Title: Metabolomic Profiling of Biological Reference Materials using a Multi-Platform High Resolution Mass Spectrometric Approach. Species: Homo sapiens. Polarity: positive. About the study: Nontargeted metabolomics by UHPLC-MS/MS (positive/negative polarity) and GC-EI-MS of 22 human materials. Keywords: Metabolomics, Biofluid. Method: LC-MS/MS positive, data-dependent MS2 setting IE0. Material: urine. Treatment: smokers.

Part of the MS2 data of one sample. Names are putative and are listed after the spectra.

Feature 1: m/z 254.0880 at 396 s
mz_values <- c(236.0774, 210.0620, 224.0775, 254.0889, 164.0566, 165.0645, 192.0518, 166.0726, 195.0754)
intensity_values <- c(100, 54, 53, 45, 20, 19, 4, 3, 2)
ion <- c("C9H10N5O3+ (H2O lost)", "C7H8N5O3+ (C2H4O lost)", "C8H10N5O3+ (CH2O lost)", "C9H12N5O4+ precursor", "C6H6N5O+ (C3H6O3 lost)", "C6H7N5O+•", "C7H6N5O2+ (C2H6O2 lost)", NA, NA)
Feature 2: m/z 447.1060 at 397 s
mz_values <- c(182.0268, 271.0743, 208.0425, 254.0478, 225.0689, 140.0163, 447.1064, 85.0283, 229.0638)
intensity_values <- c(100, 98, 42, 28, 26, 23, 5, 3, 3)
ion <- c("C8H8NO2S+", "C11H15N2O4S+", "C10H10NO2S+", "C11H12NO4S+", "C10H13N2O2S+", "C6H6NOS+", "C17H23N2O10S+ precursor", NA, NA)
Feature 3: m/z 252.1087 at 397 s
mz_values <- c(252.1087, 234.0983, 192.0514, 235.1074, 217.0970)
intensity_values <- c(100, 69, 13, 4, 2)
ion <- c("C10H14N5O3+ precursor", "C10H12N5O2+ (H2O lost)", "C7H6N5O2+ (C3H8O lost)", NA, NA)
Feature 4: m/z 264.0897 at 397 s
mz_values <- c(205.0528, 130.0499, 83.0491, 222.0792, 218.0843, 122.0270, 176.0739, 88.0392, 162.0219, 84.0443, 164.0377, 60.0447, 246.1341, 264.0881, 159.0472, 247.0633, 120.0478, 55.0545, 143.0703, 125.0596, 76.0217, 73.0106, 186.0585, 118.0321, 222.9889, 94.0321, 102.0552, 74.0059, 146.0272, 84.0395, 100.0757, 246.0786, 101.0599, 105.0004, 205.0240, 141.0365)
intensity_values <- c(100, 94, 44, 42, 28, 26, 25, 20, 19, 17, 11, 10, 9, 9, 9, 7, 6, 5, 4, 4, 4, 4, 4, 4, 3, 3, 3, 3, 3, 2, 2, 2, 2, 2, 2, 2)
ion <- c("C8H13O4S+ (C2H5NO lost)", "C5H8NO3+", "C5H7O+", "C8H16NO4S+ (C2H2O lost)", "C9H16NO3S+ (CH2O2 lost)", "C3H8NO2S+", "C7H14NO2S+ (C3H4O3 lost)", "C3H6NO2+", "C5H8NO3S+", "C4H6NO+", "C5H10NO3S+", "C2H6NO+", NA, "C10H18NO5S+ precursor", "C7H11O2S+", "C10H15O5S+ (NH3 lost)", "C4H10NOS+", "C4H7+", "C7H11O3+", "C7H9O2+", NA, NA, NA, NA, NA, NA, NA, NA, NA, NA, NA, NA, NA, NA, NA, NA)
Feature 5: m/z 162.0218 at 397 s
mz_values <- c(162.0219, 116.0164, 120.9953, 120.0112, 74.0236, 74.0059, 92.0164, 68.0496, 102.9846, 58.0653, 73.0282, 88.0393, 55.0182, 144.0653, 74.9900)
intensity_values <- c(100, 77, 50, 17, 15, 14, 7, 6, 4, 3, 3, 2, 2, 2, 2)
ion <- c("C5H8NO3S+ precursor", "C4H6NOS+ (CH2O2 lost)", "C3H5O3S+ (C2H3N lost)", "C3H6NO2S+ (C2H2O lost)", "C2H4NO2+ (C3H4OS lost)", "C2H4NS+ (C3H4O3 lost)", "C2H6NOS+ (C3H2O2 lost)", "C4H6N+ (CH2O3S lost)", "C3H3O2S+ (C2H5NO lost)", "C3H8N+", NA, NA, NA, NA, NA)
Feature 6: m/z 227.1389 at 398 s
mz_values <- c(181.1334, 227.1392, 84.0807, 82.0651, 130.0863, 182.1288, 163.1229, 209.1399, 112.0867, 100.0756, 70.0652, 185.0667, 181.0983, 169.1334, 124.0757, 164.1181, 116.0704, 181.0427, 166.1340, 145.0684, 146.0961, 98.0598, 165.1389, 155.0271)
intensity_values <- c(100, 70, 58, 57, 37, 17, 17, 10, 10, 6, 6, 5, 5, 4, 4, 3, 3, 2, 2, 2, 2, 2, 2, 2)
ion <- c("C10H17N2O+ (CH2O2 lost)", "C11H19N2O3+ precursor", "C5H10N+", "C5H8N+", "C6H12NO2+ (C5H7NO lost)", NA, "C10H15N2+ (CH2O2 + H2O lost)", NA, NA, "C5H10NO+", "C4H8N+", NA, NA, NA, NA, NA, NA, NA, NA, NA, NA, NA, NA, NA)
Feature 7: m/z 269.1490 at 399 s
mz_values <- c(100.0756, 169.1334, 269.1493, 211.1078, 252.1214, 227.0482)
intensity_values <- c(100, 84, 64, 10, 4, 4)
ion <- c("C5H10NO+", "C9H17N2O+", "C13H21N2O4+ precursor", "C10H15N2O3+ (C3H6O lost)", NA, NA)
Feature 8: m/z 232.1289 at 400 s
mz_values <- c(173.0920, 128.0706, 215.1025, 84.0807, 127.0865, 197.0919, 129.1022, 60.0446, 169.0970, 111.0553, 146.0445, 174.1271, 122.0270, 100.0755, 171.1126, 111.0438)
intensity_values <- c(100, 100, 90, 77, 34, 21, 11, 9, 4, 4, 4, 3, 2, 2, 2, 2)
ion <- c("C7H13N2O3+ (C2H5NO lost)", "C6H10NO2+", "C9H15N2O4+ (NH3 lost)", "C5H10N+", "C6H11N2O+", "C9H13N2O3+ (H2O + NH3 lost)", "C6H13N2O+", "C2H6NO+", NA, NA, NA, NA, NA, NA, NA, NA)
Feature 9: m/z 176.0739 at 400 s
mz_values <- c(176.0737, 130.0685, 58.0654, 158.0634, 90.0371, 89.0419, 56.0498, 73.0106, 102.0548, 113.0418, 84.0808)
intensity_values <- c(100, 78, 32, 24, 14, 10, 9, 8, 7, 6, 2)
ion <- c("C7H14NO2S+ precursor", "C6H12NS+ (CH2O2 lost)", "C3H8N+", "C7H12NOS+ (H2O lost)", "C3H8NS+ (C4H6O2 lost)", "C4H9S+ (C3H5NO2 lost)", "C3H6N+", "C3H5S+", "C4H8NO2+ (C3H6S lost)", "C6H9S+ (CH5NO2 lost)", "C5H10N+ (C2H4O2S lost)")
Feature 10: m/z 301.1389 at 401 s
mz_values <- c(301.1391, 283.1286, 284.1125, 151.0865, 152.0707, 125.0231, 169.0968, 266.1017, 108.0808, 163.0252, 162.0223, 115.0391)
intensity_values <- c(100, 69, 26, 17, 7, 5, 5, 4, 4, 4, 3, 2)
ion <- c("C13H21N2O6+ precursor", "C13H19N2O5+ (H2O lost)", "C13H18NO6+ (NH3 lost)", "C8H11N2O+", "C8H10NO2+", "C6H5O3+", "C8H13N2O2+", "C13H16NO5+ (H2O + NH3 lost)", "C7H10N+", NA, NA, NA)
Feature 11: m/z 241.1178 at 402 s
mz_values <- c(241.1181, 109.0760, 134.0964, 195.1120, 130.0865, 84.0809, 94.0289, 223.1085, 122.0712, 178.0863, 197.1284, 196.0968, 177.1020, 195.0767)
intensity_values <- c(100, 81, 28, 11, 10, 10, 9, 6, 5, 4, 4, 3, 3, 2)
ion <- c("C11H17N2O4+ precursor", "C6H9N2+", "C9H12N+", "C10H15N2O2+ (CH2O2 lost)", "C6H12NO2+", "C5H10N+", "C5H4NO+", "C11H15N2O3+ (H2O lost)", NA, "C10H12NO2+ (CH5NO2 lost)", "C10H17N2O2+ (CO2 lost)", NA, NA, NA)
Feature 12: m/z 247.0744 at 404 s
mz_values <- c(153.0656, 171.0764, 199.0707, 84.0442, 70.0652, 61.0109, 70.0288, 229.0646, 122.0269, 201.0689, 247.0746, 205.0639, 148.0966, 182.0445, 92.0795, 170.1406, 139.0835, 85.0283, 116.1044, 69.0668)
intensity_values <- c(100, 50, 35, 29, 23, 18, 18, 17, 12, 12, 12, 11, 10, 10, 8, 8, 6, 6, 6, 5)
ion <- c("C7H9N2O2+ (C2H6O2S lost)", "C7H11N2O3+ (C2H4OS lost)", "C8H11N2O4+ (CH4S lost)", "C4H6NO+", "C4H8N+", "C2H5S+", "C3H4NO+", "C9H13N2O3S+ (H2O lost)", "C3H8NO2S+", "C8H13N2O2S+ (CH2O2 lost)", "C9H15N2O4S+ precursor", "C7H13N2O3S+ (C2H2O lost)", "C6H14NO3+ (C3HNOS lost)", "C8H8NO4+ (CH7NS lost)", NA, NA, NA, "C4H5O2+", NA, NA)
Feature 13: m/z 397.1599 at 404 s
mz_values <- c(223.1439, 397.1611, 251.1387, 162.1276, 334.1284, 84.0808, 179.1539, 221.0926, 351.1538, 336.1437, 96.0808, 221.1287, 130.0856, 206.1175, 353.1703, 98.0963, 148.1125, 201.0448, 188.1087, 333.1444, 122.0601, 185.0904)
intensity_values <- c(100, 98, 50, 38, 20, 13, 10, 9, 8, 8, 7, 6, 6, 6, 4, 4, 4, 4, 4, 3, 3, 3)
ion <- c("C12H19N2O2+", "C18H25N2O8+ precursor", "C13H19N2O3+", "C11H16N+", "C17H20NO6+ (CH5NO2 lost)", "C5H10N+", "C11H19N2+", "C11H13N2O3+", "C17H23N2O6+ (CH2O2 lost)", "C17H22NO6+ (CH3NO2 lost)", "C6H10N+", "C12H17N2O2+", "C6H12NO2+", "C12H16NO2+", "C17H25N2O6+ (CO2 lost)", NA, NA, NA, NA, NA, NA, NA)
Feature 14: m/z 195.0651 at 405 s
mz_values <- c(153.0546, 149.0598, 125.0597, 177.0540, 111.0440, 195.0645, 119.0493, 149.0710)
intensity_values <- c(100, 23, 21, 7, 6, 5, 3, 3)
ion <- c("C8H9O3+ (C2H2O lost)", "C9H9O2+ (CH2O2 lost)", "C7H9O2+ (C3H2O2 lost)", "C10H9O3+ (H2O lost)", "C6H7O2+ (C4H4O2 lost)", "C10H11O4+ precursor", NA, NA)
Feature 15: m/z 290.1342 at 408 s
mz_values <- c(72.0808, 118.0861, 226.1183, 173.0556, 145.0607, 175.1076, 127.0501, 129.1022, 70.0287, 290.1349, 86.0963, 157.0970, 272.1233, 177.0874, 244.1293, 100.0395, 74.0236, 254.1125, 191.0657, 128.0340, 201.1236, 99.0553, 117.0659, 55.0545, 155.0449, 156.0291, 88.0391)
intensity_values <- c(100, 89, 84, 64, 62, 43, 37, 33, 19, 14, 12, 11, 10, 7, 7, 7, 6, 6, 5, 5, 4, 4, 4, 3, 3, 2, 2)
ion <- c("C4H10N+", "C5H12NO2+", "C10H16N3O3+ (CH2O2 + H2O lost)", "C6H9N2O4+", "C5H9N2O3+", "C7H15N2O3+", "C5H7N2O2+", "C6H13N2O+", "C3H4NO+", "C11H20N3O6+ precursor", "C5H12N+", "C7H13N2O2+", "C11H18N3O5+ (H2O lost)", "C6H13N2O4+", "C10H18N3O4+ (CH2O2 lost)", "C4H6NO2+", "C2H4NO2+", "C11H16N3O4+ (2 H2O lost)", "C6H11N2O5+ (C5H9NO lost)", "C5H6NO3+", "C9H17N2O3+ (C2H3NO3 lost)", "C4H7N2O+", NA, NA, NA, NA, NA)
Feature 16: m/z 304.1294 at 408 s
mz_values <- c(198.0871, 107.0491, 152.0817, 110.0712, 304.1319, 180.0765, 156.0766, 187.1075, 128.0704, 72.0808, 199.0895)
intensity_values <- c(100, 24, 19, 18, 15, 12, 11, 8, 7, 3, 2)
ion <- c("C8H12N3O3+", "C7H7O+", "C7H10N3O+", "C5H8N3+", "C15H18N3O4+ precursor", "C8H10N3O2+", "C6H10N3O2+", NA, "C6H10NO2+", NA, NA)
Feature 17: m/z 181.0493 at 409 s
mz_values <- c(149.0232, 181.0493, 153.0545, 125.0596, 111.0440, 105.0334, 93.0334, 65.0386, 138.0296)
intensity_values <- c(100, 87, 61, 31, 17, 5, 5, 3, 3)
ion <- c("C8H5O3+ (CH4O lost)", "C9H9O4+ precursor", "C8H9O3+ (CO lost)", "C7H9O2+ (C2O2 lost)", "C6H7O2+ (C3H2O2 lost)", "C7H5O+ (C2H4O3 lost)", "C6H5O+ (C3H4O3 lost)", NA, NA)
Feature 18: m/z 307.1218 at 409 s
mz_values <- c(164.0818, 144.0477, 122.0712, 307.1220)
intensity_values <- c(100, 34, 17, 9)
ion <- c("C8H10N3O+", "C6H10NOS+", "C6H8N3+", "C14H19N4O2S+ precursor")

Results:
1 (254.0880): C9H12N5O4+; most likely C9H11N5O4 as [M+H]+. No structure assigned. Class: Pteridines and derivatives.
Candidates for C9H11N5O4 [M+H]+, with the chance of each: Hydroxysepiapterin, Nc1nc(=O)c2c([nH]1)NCC(C(=O)C(O)CO)=N2, p=36%; 2-amino-6-(1,1,2-trihydroxypropyl)-3H-pteridin-4-one, CC(O)C(O)(O)c1cnc2nc(N)[nH]c(=O)c2n1, p=3%; not listed, p=61%
2 (447.1060): C17H23N2O10S+; most likely C17H22N2O10S as [M+H]+. No structure assigned. Class: Carboxylic acids and derivatives. Estimated probability 0.94.
Candidates for C17H22N2O10S [M+H]+, with the chance of each: CC(=O)Nc1ccc(OC2OC(C(=O)O)C(O)C(O)C2O)c(SCC(N)C(=O)O)c1 (in silico), p=9%; CC(=O)Nc1ccc(O)c(SCC(N)C(=O)OC2OC(C(=O)O)C(O)C(O)C2O)c1 (in silico), p=3%; not listed, p=88%
3 (252.1087): Tentative composition C10H14N5O3+. Estimated probability 0.73.
Candidates for C10H13N5O3 [M+H]+, with the chance of each: CCC(O)c1nc2c(=O)[nH]c(N)nc2n(C)c1=O, p=13%; 2-amino-6-[(1S,2R)-1,2-dihydroxybutyl]-3H-pteridin-4-one, CCC(O)C(O)c1cnc2nc(N)[nH]c(=O)c2n1, p=4%; O=C(O)CCCCNc1nc2nc[nH]c2c(=O)[nH]1 (in silico), p=3%; not listed, p=80%
4 (264.0897): C10H18NO5S+; most likely C10H17NO5S as [M+H]+. No structure assigned. Class: Carboxylic acids and derivatives. Estimated probability 0.98.
5 (162.0218): Ion formula C5H8NO3S+; adduct and structure open. Estimated probability 1.00. May be an in-source fragment of 4.
6 (227.1389): C11H19N2O3+; most likely C11H18N2O3 as [M+H]+. No structure assigned. Class: Carboxylic acids and derivatives. Estimated probability 0.89.
Candidates for C11H18N2O3 [M+H]+, with the chance of each: 2-amino-6-(pent-4-ynoylamino)hexanoic acid, C#CCCC(=O)NCCCCC(N)C(=O)O, p=16%; 6-amino-2-(furan-2-ylmethylamino)hexanoic acid, NCCCCC(NCc1ccco1)C(=O)O, p=14%; 2-amino-6-(furan-2-ylmethylamino)hexanoic acid, NC(CCCCNCc1ccco1)C(=O)O, p=8%; N6-(1-Methylcycloprop-2-enecarboxamido)lysine (CpK), CC1(C(=O)NCCCCC(N)C(=O)O)C=C1, p=6%; not listed, p=56%
7 (269.1490): Ion formula C13H21N2O4+; adduct and structure open.
Candidates for C13H20N2O4 [M+H]+, with the chance of each: CC(=O)NCCCNCC(O)c1ccc(O)c(O)c1, p=17%; not listed, p=83%
8 (232.1289): Ion formula C9H18N3O4+; adduct and structure open.
9 (176.0739): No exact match. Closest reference: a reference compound, CC(O)CNC(CCS)C(=O)O ([M+H]+ 194.0845), shifted by -18.0106 (-H2O). Ion formula C7H14NO2S+. Treat the relationship as a lead only. Co-elutes with 4, which gives this ion as a fragment: possibly formed in the source.
10 (301.1389): C13H21N2O6+; most likely C13H20N2O6 as [M+H]+. No structure assigned. Estimated probability 0.77.
11 (241.1178): C11H17N2O4+; most likely C11H16N2O4 as [M+H]+. No structure assigned. Estimated probability 0.83.
12 (247.0744): Ion formula C9H15N2O4S+; adduct and structure open. Estimated probability 0.99.
13 (397.1599): Tentative composition C18H25N2O8+.
14 (195.0651): Ion formula C10H11O4+; adduct and structure open.
15 (290.1342): C11H20N3O6+; most likely C11H19N3O6 as [M+H]+. No structure assigned.
Candidates for C11H19N3O6 [M+H]+, with the chance of each: Asp-Gly-Val, CC(C)C(NC(=O)CNC(=O)C(N)CC(=O)O)C(=O)O, p=14%; CC(C)C(NC(=O)CNC(=O)CC(N)C(=O)O)C(=O)O (in silico), p=4%; not listed, p=82%
16 (304.1294): C15H18N3O4+; most likely C15H17N3O4 as [M+H]+. No structure assigned. Class: Carboxylic acids and derivatives. Estimated probability 0.99.
17 (181.0493): Ion formula C9H9O4+; adduct and structure open.
Candidates, with the chance of each: Vanillylmandelic acid, COc1cc(C(O)C(=O)O)ccc1O as [M+H-H2O]+, p=30%; 4-hydroxy-5-methoxyphthalaldehyde, COc1cc(C=O)c(C=O)cc1O as [M+H]+, p=5%; 4-Hydroxy-5-methoxyisophthalaldehyde, COc1cc(C=O)cc(C=O)c1O as [M+H]+, p=5%; not listed, p=60%
18 (307.1218): C14H19N4O2S+; most likely C14H19N4O2S as [M]+. No structure assigned. Class: Diazines. Estimated probability 0.99.
Candidates for C14H19N4O2S [M]+, with the chance of each: CC(=O)Nc1nc(C)ncc1C[n+]1csc(CCO)c1C (in silico), p=20%; CC(=O)OCCc1sc[n+](Cc2cnc(C)nc2N)c1C, p=9%; CC(=O)Nc1ccc(C[n+]2csc(CCO)c2C)c(N)n1, p=3%; not listed, p=68%
